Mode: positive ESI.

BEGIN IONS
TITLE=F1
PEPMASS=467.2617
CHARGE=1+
95.0860 4 C7H11+
149.1315 5 C11H17+
227.2005 15 C14H27O2+
347.2187 13
405.2578 5 C22H38NaO5+
407.2395 21 C21H36NaO6+
408.2394 4
464.3058 14
465.2871 16
467.2622 100 C23H40NaO8+ (precursor)
END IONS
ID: Likely formula C23H40O8 ([M+Na]+, ion C23H40NaO8+). tR 381 s.

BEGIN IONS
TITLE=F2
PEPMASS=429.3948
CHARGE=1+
109.1006 100 C8H13+
110.1039 9
127.1119 18 C8H15O+
267.2708 7
393.3723 17 C26H49O2+
394.3787 5
END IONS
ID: Likely formula C26H52O4 ([M+H]+, ion C26H53O4+). tR 502 s.

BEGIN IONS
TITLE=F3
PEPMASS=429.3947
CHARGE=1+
81.0690 4 C6H9+
109.1006 100 C8H13+
110.1029 7
127.1113 15 C8H15O+
267.2665 5 C18H35O+
268.2685 5
393.3728 14 C26H49O2+
411.3849 5 C26H51O3+
412.3918 6
END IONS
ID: Likely formula C26H52O4 ([M+H]+, ion C26H53O4+). tR 503 s.

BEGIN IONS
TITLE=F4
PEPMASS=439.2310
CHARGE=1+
121.1007 2 C9H13+
135.1165 2 C10H15+
177.1653 5
259.1686 2
319.1884 5
379.2101 11
380.2146 2
437.2047 2
437.2522 7
439.2297 100 C21H36NaO8+ (precursor)
END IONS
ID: Likely formula C21H36O8 ([M+Na]+, ion C21H36NaO8+). tR 342 s.

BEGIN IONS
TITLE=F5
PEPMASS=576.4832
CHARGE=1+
199.1698 5 C12H23O2+
227.2000 100 C14H27O2+
228.2047 20
255.2369 7
367.3623 4
559.4534 5 C32H63O7+
576.4794 7 C32H66NO7+ (precursor)
END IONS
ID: Composition C32H66NO7+; not identified further. Another ion of the same compound would help confirm this. tR 552 s.

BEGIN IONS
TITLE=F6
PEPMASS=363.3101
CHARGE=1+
85.1002 16
89.0601 61
113.1318 7
133.0856 30
169.1956 12 C12H25+
177.1151 13
195.1221 100 C8H19O5+
213.2180 16
257.2447 13
363.3093 94 C20H43O5+ (precursor)
END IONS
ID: Level 3: C20H42O5 | [M+H]+ | 3,6,9,12-Tetraoxatetracosan-1-ol or isomer | CCCCCCCCCCCCOCCOCCOCCOCCO Chain isomers are possible. tR 398 s.

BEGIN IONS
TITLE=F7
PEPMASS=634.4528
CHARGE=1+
89.0592 21 C4H9O2+
133.0855 31
177.1123 11
247.2049 14 C17H27O+
291.2330 16 C19H31O2+
553.2948 8
617.4281 24 C33H61O10+
618.4260 10
631.4354 19
634.4509 100 C33H64NO10+ (precursor)
END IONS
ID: Nonoxynol-9, CCCCCCCCCc1ccc(OCCOCCOCCOCCOCCOCCOCCOCCOCCO)cc1 or a close isomer (C33H60O10, [M+NH4]+). tR 382 s.
Possible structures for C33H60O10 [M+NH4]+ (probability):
- Nonoxynol-9, CCCCCCCCCc1ccc(OCCOCCOCCOCCOCCOCCOCCOCCOCCO)cc1 0.49
- CCC(C)CCC(CC)c1ccc(OCCOCCOCCOCCOCCOCCOCCOCCOCCO)cc1 0.03
- none of these 0.48

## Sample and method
Organism: Homo sapiens
Acquired on: maXis
Study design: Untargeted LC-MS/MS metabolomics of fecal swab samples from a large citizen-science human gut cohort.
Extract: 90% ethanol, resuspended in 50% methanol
Material: feces
Project: AmericanGut3K dataset
